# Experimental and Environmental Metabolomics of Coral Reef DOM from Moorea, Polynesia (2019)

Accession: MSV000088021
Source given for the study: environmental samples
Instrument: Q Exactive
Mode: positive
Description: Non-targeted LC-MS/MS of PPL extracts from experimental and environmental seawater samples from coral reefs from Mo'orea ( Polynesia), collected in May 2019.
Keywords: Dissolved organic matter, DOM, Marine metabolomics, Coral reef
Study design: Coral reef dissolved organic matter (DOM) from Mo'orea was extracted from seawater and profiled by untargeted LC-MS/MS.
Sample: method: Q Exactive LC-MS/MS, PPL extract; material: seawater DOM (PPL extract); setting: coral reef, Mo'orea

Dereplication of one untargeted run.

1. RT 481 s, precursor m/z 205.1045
strong (>30%): 163.058 [C10H11S+ loss of C3H6] 172.125 [C13H16+•] 177.073 [C11H13S+ loss of C2H4] 205.105 [C13H17S+ precursor]
medium (5-30%): 157.101 [C12H13+ loss of CH4S] 162.050 176.066 [C11H12S+•]
weak (<5%): 119.085 145.101 147.117 148.034 159.117 161.042 163.111 171.117 175.058 187.112 190.081
Interpretation: The ion is C13H17S+.

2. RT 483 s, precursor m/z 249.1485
strong (>30%): 173.096 [C12H13O+ loss of C3H8O2]
medium (5-30%): 213.127 [C15H17O+ loss of 2 H2O] 231.138 [C15H19O2+ loss of H2O] 249.149 [C15H21O3+ precursor]
weak (<5%): 85.065 99.044 105.070 109.065 121.065 135.080 145.101 [C11H13+] 158.073 161.096 171.081 171.117 185.132 189.127 191.107
Interpretation: The ion is C15H21O3+.

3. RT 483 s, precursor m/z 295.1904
strong (>30%): 95.086 [C7H11+] 99.044 [C5H7O2+] 107.086 [C8H11+] 109.065 [C7H9O+] 111.080 [C7H11O+] 121.101 [C9H13+] 123.080 141.091 [C8H13O2+] 149.096 [C10H13O+] 153.091 [C9H13O2+] 159.117 [C12H15+] 201.127 [C14H17O+ loss of C3H10O3] 219.138 [C14H19O2+ loss of C3H8O2]
medium (5-30%): 93.070 [C7H9+] 95.049 [C6H7O+] 113.096 [C7H13O+] 133.101 [C10H13+] 277.181 [C17H25O3+ loss of H2O]
Interpretation: C17H27O4+; most likely C17H26O4 as [M+H]+. No structure assigned.

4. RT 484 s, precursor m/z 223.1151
strong (>30%): 163.058 [C10H11S+ loss of C3H8O] 172.125 [C13H16+•] 177.073 [C11H13S+ loss of C2H6O] 223.115 [C13H19OS+ precursor]
medium (5-30%): 151.058 [C9H11S+ loss of C4H8O] 157.101 [C12H13+ loss of CH6OS] 162.050 176.065 [C11H12S+•] 205.105 [C13H17S+ loss of H2O]
weak (<5%): 105.070 107.086 139.058 148.034 161.042 171.117 175.058 190.081
Interpretation: The ion is C13H19OS+.

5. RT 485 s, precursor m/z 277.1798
strong (>30%): 93.070 [C7H9+] 95.086 [C7H11+] 99.044 [C5H7O2+] 107.086 [C8H11+] 109.065 [C7H9O+] 111.081 119.086 [C9H11+] 123.080 135.080 [C9H11O+] 149.096 [C10H13O+] 157.101 [C12H13+] 159.117 [C12H15+] 161.096 199.148 201.127 [C14H17O+ loss of C3H8O2] 219.138 [C14H19O2+ loss of C3H6O] 259.170 [C17H23O2+ loss of H2O] 277.180 [C17H25O3+ precursor]
Interpretation: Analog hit: 7alpha-Hydroxydehydrocostus lactone | C=C1CCC2(O)C(=C)C(=O)OC2C2C(=C)CCC12 | [M+H]+ | delta +30.0470 | +C2H6. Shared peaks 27, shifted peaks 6. That gives C17H24O3 ([M+H]+). The formula is firmer than the structure. Possibly an in-source product of 3.

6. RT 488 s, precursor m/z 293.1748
strong (>30%): 101.060 [C5H9O2+] 147.117 [C11H15+] 165.091 [C10H13O2+] 183.102 [C10H15O3+]
medium (5-30%): 81.070 [C6H9+] 93.070 [C7H9+] 95.086 [C7H11+] 99.044 [C5H7O2+] 105.070 [C8H9+] 109.065 [C7H9O+] 119.086 [C9H11+] 123.080 125.060 [C7H9O2+] 133.101 [C10H13+] 137.096 [C9H13O+] 175.112 [C12H15O+] 257.155 [C17H21O2+ loss of 2 H2O] 275.165
Interpretation: The ion is C17H25O4+.

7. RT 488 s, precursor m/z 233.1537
strong (>30%): 105.070 [C8H9+] 123.080 145.101 [C11H13+ loss of C4H8O2] 147.117 [C11H15+ loss of C4H6O2] 157.101 [C12H13+ loss of C3H8O2] 173.133 [C13H17+ loss of C2H4O2] 175.112 [C12H15O+ loss of C3H6O] 191.143 [C13H19O+ loss of C2H2O] 215.143 [C15H19O+ loss of H2O] 233.154 [C15H21O2+ precursor]
medium (5-30%): 95.049 [C6H7O+] 109.065 [C7H9O+] 131.086 [C10H11+] 133.101 [C10H13+] 151.112 [C10H15O+ loss of C5H6O] 173.096 [C12H13O+ loss of C3H8O] 197.133 [C15H17+ loss of 2 H2O] 215.108
Interpretation: The ion is C15H21O2+.

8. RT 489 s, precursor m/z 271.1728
strong (>30%): 147.117 [C11H15+] 253.162 [C15H25OS+ loss of H2O]
medium (5-30%): 107.086 [C8H11+] 119.086 [C9H11+] 121.101 [C9H13+] 133.101 [C10H13+] 149.132 [C11H17+] 161.133 [C12H17+] 203.179 [C15H23+ loss of H4O2S] 271.172 [C15H27O2S+ precursor]
weak (<5%): 93.070 95.086 105.037 [C4H9OS+] 105.070 109.101 135.117 181.105 [C11H17S+ loss of C4H10O2] 219.174
Interpretation: The ion is C15H27O2S+.

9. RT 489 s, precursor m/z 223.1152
strong (>30%): 163.058 [C10H11S+ loss of C3H8O] 172.125 [C13H16+•] 177.073 [C11H13S+ loss of C2H6O] 223.115 [C13H19OS+ precursor]
medium (5-30%): 151.058 [C9H11S+ loss of C4H8O] 157.101 [C12H13+ loss of CH6OS] 162.050 176.065 [C11H12S+•] 205.105 [C13H17S+ loss of H2O]
weak (<5%): 99.044 105.070 107.086 125.096 [C8H13O+ loss of C5H6S] 148.034 161.042 165.091 171.117 190.081
Interpretation: The ion is C13H19OS+.

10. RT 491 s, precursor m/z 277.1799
strong (>30%): 95.049 [C6H7O+] 99.044 [C5H7O2+] 107.086 [C8H11+] 109.065 [C7H9O+] 123.080 149.096 [C10H13O+] 159.117 [C12H15+] 201.127 [C14H17O+ loss of C3H8O2] 259.169 [C17H23O2+ loss of H2O] 277.178 [C17H25O3+ precursor]
medium (5-30%): 93.070 [C7H9+] 95.086 [C7H11+] 119.086 [C9H11+] 121.101 [C9H13+] 131.086 [C10H11+] 157.101 [C12H13+] 199.148 219.138 [C14H19O2+ loss of C3H6O]
Interpretation: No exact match. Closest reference: 7alpha-Hydroxydehydrocostus lactone, C=C1CCC2(O)C(=C)C(=O)OC2C2C(=C)CCC12 ([M+H]+ 247.1329), shifted by +30.0470 (+C2H6). 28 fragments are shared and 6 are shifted. So [M+H]+ of C17H24O3. Treat the relationship as a lead only.

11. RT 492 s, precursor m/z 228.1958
strong (>30%): 81.070 [C6H9+] 83.086 [C6H11+] 95.086 [C7H11+] 109.101 [C8H13+] 175.148 [C13H19+ loss of 2 H2O + NH3]
medium (5-30%): 93.070 [C7H9+] 97.065 [C6H9O+] 97.101 [C7H13+] 107.086 [C8H11+] 111.080 [C7H11O+] 119.086 [C9H11+] 133.101 [C10H13+ loss of C3H13NO2] 137.096 147.117 [C11H15+ loss of C2H11NO2] 151.148 [C11H19+ loss of C2H7NO2] 193.159 [C13H21O+ loss of H2O + NH3] 211.169 [C13H23O2+ loss of NH3] 228.196 [C13H26NO2+ precursor]
Interpretation: The ion is C13H26NO2+.

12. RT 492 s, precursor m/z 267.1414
strong (>30%): 177.073 [C11H13S+ loss of C4H10O2] 193.068 [C11H13OS+ loss of C4H10O] 200.156 [C15H20+•] 205.104 [C13H17S+ loss of C2H6O2] 249.131 [C15H21OS+ loss of H2O]
medium (5-30%): 162.050 163.058 [C10H11S+] 171.117 [C13H15+ loss of C2H8O2S] 176.065 185.132 [C14H17+ loss of CH6O2S] 191.089 [C12H15S+ loss of C3H8O2] 219.120 [C14H19S+ loss of CH4O2] 220.092 267.140 [C15H23O2S+ precursor]
weak (<5%): 190.081 207.084 221.099 231.120
Interpretation: The ion is C15H23O2S+.

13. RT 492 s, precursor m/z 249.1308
strong (>30%): 177.073 [C11H13S+ loss of C4H8O] 200.156 [C15H20+•] 205.105 [C13H17S+ loss of C2H4O] 249.130 [C15H21OS+ precursor]
medium (5-30%): 115.112 [C7H15O+] 117.091 145.101 [C11H13+] 162.050 171.117 [C13H15+ loss of C2H6OS] 173.096 [C12H13O+ loss of C3H8S] 173.154 176.066 185.133 [C14H17+ loss of CH4OS] 189.127 [C13H17O+ loss of C2H4S] 191.089 [C12H15S+ loss of C3H6O] 193.068 [C11H13OS+ loss of C4H8] 231.138
weak (<5%): 163.058 [C10H11S+ loss of C5H10O]
Interpretation: Ion formula probably C15H21OS+.

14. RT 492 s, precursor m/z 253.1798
strong (>30%): 85.065 [C5H9O+] 95.086 [C7H11+] 105.070 [C8H9+] 107.086 [C8H11+] 113.060 [C6H9O2+] 119.086 [C9H11+] 121.101 [C9H13+] 133.101 [C10H13+] 157.101 [C12H13+ loss of C3H12O3] 159.117 [C12H15+ loss of C3H10O3] 173.133 [C13H17+ loss of C2H8O3] 199.148 [C15H19+ loss of 3 H2O] 209.154 [C13H21O2+ loss of C2H4O] 217.159 [C15H21O+ loss of 2 H2O] 235.169 [C15H23O2+ loss of H2O]
medium (5-30%): 81.070 [C6H9+] 147.117 [C11H15+] 191.143 [C13H19O+ loss of C2H6O2]
Interpretation: The ion is C15H25O3+.

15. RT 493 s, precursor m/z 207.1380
strong (>30%): 161.096 [C11H13O+ loss of C2H6O] 189.127 [C13H17O+ loss of H2O]
medium (5-30%): 133.101 [C10H13+ loss of C3H6O2] 143.086 [C11H11+ loss of C2H8O2] 149.096 [C10H13O+ loss of C3H6O] 156.093 160.088 161.132 [C12H17+ loss of CH2O2] 171.117 [C13H15+ loss of 2 H2O] 207.138 [C13H19O2+ precursor]
weak (<5%): 105.070 111.044 119.086 121.101 147.117 165.127 174.104 179.107 [C11H15O2+ loss of C2H4]
Interpretation: The ion is C13H19O2+.

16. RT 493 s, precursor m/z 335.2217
strong (>30%): 85.065 [C5H9O+] 93.070 [C7H9+] 95.086 [C7H11+] 99.044 [C5H7O2+] 107.086 [C8H11+] 109.065 [C7H9O+] 119.086 [C9H11+] 123.080 125.096 [C8H13O+] 133.101 [C10H13+] 159.117 [C12H15+] 189.127 [C13H17O+] 199.148 [C15H19+] 207.138 [C13H19O2+] 217.159 [C15H21O+] 299.201 [C20H27O2+ loss of 2 H2O] 317.211 [C20H29O3+ loss of H2O] 335.221 [C20H31O4+ precursor]
Interpretation: The ion is C20H31O4+.

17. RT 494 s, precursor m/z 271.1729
strong (>30%): 147.117 [C11H15+] 203.180 [C15H23+ loss of H4O2S] 253.162 [C15H25OS+ loss of H2O]
medium (5-30%): 95.086 [C7H11+] 105.070 [C8H9+] 107.086 [C8H11+] 109.101 [C8H13+] 114.091 119.086 [C9H11+] 121.101 [C9H13+] 127.112 [C8H15O+] 133.101 [C10H13+] 135.117 [C10H15+] 149.133 [C11H17+] 158.154 161.133 [C12H17+] 204.187 271.169
Interpretation: The ion is C15H27O2S+.

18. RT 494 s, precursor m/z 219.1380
strong (>30%): 105.070 [C8H9+] 109.101 [C8H13+] 119.086 [C9H11+] 133.101 [C10H13+ loss of C4H6O2] 143.086 [C11H11+ loss of C3H8O2] 145.101 [C11H13+ loss of C3H6O2] 147.117 [C11H15+ loss of C3H4O2] 149.096 [C10H13O+ loss of C4H6O] 159.117 [C12H15+ loss of C2H4O2] 161.096 [C11H13O+ loss of C3H6O] 161.133 [C12H17+ loss of C2H2O2] 163.112 [C11H15O+ loss of C3H4O] 173.133 [C13H17+ loss of CH2O2] 183.117 [C14H15+ loss of 2 H2O] 191.089 201.127 [C14H17O+ loss of H2O] 201.164 219.138 [C14H19O2+ precursor]
Interpretation: The ion is C14H19O2+.

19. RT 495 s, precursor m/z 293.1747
strong (>30%): 99.044 [C5H7O2+] 109.065 [C7H9O+] 111.080 [C7H11O+] 133.101 [C10H13+] 135.080 [C9H11O+] 147.080 [C10H11O+] 157.101 [C12H13+] 175.112 [C12H15O+] 217.123 [C14H17O2+ loss of C3H8O2] 275.165 [C17H23O3+ loss of H2O]
medium (5-30%): 93.070 [C7H9+] 107.086 [C8H11+] 123.080 147.117 [C11H15+] 159.117 [C12H15+] 215.143 [C15H19O+ loss of C2H6O3] 257.154 [C17H21O2+ loss of 2 H2O] 293.176 [C17H25O4+ precursor]
Interpretation: The ion is C17H25O4+.

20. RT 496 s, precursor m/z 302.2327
strong (>30%): 85.065 [C5H9O+] 199.148 [C15H19+] 209.153 [C13H21O2+ loss of C3H11NO2] 217.159 [C15H21O+ loss of CH11NO3] 235.169 [C15H23O2+ loss of CH9NO2] 253.180 [C15H25O3+ loss of CH7NO]
medium (5-30%): 81.070 [C6H9+] 95.085 [C7H11+] 105.070 [C8H9+] 107.085 [C8H11+] 113.060 [C6H9O2+] 119.085 [C9H11+] 121.101 [C9H13+] 143.085 [C11H11+] 157.101 [C12H13+] 159.117 [C12H15+] 173.132 [C13H17+] 191.143 [C13H19O+]
Interpretation: The ion is C16H32NO4+.

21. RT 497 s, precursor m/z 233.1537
strong (>30%): 99.044 [C5H7O2+] 105.070 [C8H9+] 109.065 [C7H9O+] 133.101 [C10H13+] 145.101 [C11H13+ loss of C4H8O2] 157.101 [C12H13+ loss of C3H8O2] 173.096 [C12H13O+ loss of C3H8O] 173.133 [C13H17+ loss of C2H4O2] 175.112 [C12H15O+ loss of C3H6O] 191.143 [C13H19O+ loss of C2H2O] 197.132 [C15H17+ loss of 2 H2O] 215.143 [C15H19O+ loss of H2O] 233.154 [C15H21O2+ precursor]
medium (5-30%): 119.086 [C9H11+] 123.080 131.086 [C10H11+] 147.117 [C11H15+ loss of C4H6O2] 187.148 [C14H19+ loss of CH2O2]
Interpretation: The ion is C15H21O2+.

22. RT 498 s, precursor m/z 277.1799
strong (>30%): 93.070 [C7H9+] 95.086 [C7H11+] 99.044 [C5H7O2+] 107.086 [C8H11+] 109.065 [C7H9O+] 119.086 [C9H11+] 121.101 [C9H13+] 123.080 149.096 [C10H13O+] 159.117 [C12H15+] 161.096 201.127 [C14H17O+ loss of C3H8O2] 219.138 [C14H19O2+ loss of C3H6O] 259.170 [C17H23O2+ loss of H2O] 277.179 [C17H25O3+ precursor]
medium (5-30%): 131.086 [C10H11+] 133.101 [C10H13+] 135.080 [C9H11O+]
Interpretation: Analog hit: 7alpha-Hydroxydehydrocostus lactone | C=C1CCC2(O)C(=C)C(=O)OC2C2C(=C)CCC12 | [M+H]+ | delta +30.0470 | +C2H6. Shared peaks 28, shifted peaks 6. So [M+H]+ of C17H24O3. Treat the relationship as a lead only.

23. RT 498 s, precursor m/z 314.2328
strong (>30%): 127.075 [C7H11O2+] 243.175 [C17H23O+ loss of H9NO3] 261.185 [C17H25O2+ loss of 2 H2O + NH3] 279.196 [C17H27O3+ loss of H2O + NH3] 297.206 [C17H29O4+ loss of NH3]
medium (5-30%): 93.071 95.087 107.087 111.082 121.101 [C9H13+] 133.101 [C10H13+] 151.112 [C10H15O+] 159.117 [C12H15+] 167.107 [C10H15O2+] 173.133 185.133 [C14H17+] 225.164 [C17H21+ loss of H11NO4] 296.236
Interpretation: C17H32NO4+; most likely C17H28O4 as [M+NH4]+. No structure assigned.

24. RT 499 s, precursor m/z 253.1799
strong (>30%): 81.070 [C6H9+] 85.065 [C5H9O+] 95.086 [C7H11+] 105.070 [C8H9+] 107.086 [C8H11+] 113.060 [C6H9O2+] 119.086 [C9H11+] 121.101 [C9H13+] 133.101 [C10H13+] 159.117 [C12H15+ loss of C3H10O3] 199.148 [C15H19+ loss of 3 H2O] 209.154 [C13H21O2+ loss of C2H4O] 217.159 [C15H21O+ loss of 2 H2O] 235.169 [C15H23O2+ loss of H2O]
medium (5-30%): 147.117 [C11H15+] 157.101 [C12H13+ loss of C3H12O3] 173.133 [C13H17+ loss of C2H8O3] 191.143 [C13H19O+ loss of C2H6O2]
Interpretation: The ion is C15H25O3+.

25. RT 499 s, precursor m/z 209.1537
strong (>30%): 81.070 [C6H9+] 93.070 [C7H9+] 95.086 [C7H11+] 99.044 [C5H7O2+] 107.086 [C8H11+] 109.065 [C7H9O+] 121.101 [C9H13+ loss of C4H8O2] 125.096 [C8H13O+ loss of C5H8O] 131.086 [C10H11+ loss of C3H10O2] 133.101 [C10H13+ loss of C3H8O2] 145.101 [C11H13+ loss of C2H8O2] 149.096 [C10H13O+ loss of C3H8O] 149.133 [C11H17+ loss of C2H4O2] 151.112 [C10H15O+ loss of C3H6O] 153.091 [C9H13O2+ loss of C4H8] 173.133 [C13H17+ loss of 2 H2O] 191.143 [C13H19O+ loss of H2O] 209.154 [C13H21O2+ precursor]
Interpretation: The ion is C13H21O2+.

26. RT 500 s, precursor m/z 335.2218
strong (>30%): 93.070 [C7H9+] 99.044 107.086 [C8H11+] 109.065 [C7H9O+] 119.086 [C9H11+] 123.080 125.096 [C8H13O+] 133.101 [C10H13+] 135.080 [C9H11O+] 145.101 [C11H13+] 147.117 [C11H15+] 149.096 [C10H13O+] 159.117 [C12H15+] 167.107 [C10H15O2+] 175.112 [C12H15O+] 189.127 [C13H17O+] 299.200 [C20H27O2+ loss of 2 H2O] 317.212 [C20H29O3+ loss of H2O]
Interpretation: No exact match. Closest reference: FA 18:2;O3 ([M+H-2H2O]+ 293.2111), shifted by +42.0106 (+C2H2O). 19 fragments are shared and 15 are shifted. Ion formula C20H31O4+. The link is tentative.

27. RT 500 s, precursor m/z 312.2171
strong (>30%): 93.070 [C7H9+] 95.086 [C7H11+] 99.044 [C5H7O2+] 109.065 [C7H9O+] 137.096 [C9H13O+] 140.107 149.096 [C10H13O+] 155.107 [C9H15O2+] 158.118 [C8H16NO2+] 167.107 [C10H15O2+] 245.154 [C16H21O2+ loss of CH9NO2] 277.180 [C17H25O3+ loss of H2O + NH3]
medium (5-30%): 81.070 [C6H9+] 107.086 [C8H11+] 109.101 [C8H13+] 119.086 [C9H11+] 227.143 [C16H19O+ loss of CH11NO3] 259.169 [C17H23O2+ loss of 2 H2O + NH3]
Interpretation: The ion is C17H30NO4+.

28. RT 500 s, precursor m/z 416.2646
strong (>30%): 151.075 [C9H11O2+] 209.117 [C12H17O3+]
medium (5-30%): 109.065 [C7H9O+] 149.096 [C10H13O+] 191.107 [C12H15O2+] 227.128 [C12H19O4+]
weak (<5%): 85.065 95.086 99.044 [C5H7O2+] 107.086 111.081 121.101 127.075 [C7H11O2+] 131.086 139.075 153.091 165.091 167.107
Interpretation: The ion is C21H38NO7+.

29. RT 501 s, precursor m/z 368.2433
strong (>30%): 99.044 [C5H7O2+] 107.086 [C8H11+] 109.065 [C7H9O+] 123.080 149.096 [C10H13O+] 153.091 [C9H13O2+] 165.091 [C10H13O2+] 167.107 [C10H15O2+] 183.102 [C10H15O3+] 205.122 [C13H17O2+] 297.185 [C20H25O2+ loss of H9NO3] 315.195 [C20H27O3+ loss of 2 H2O + NH3] 333.206 [C20H29O4+ loss of H2O + NH3]
medium (5-30%): 93.070 [C7H9+] 111.080 [C7H11O+] 151.112 [C10H15O+] 159.117 [C12H15+] 187.112 [C13H15O+]
Interpretation: C20H34NO5+; most likely C20H30O5 as [M+NH4]+. No structure assigned.
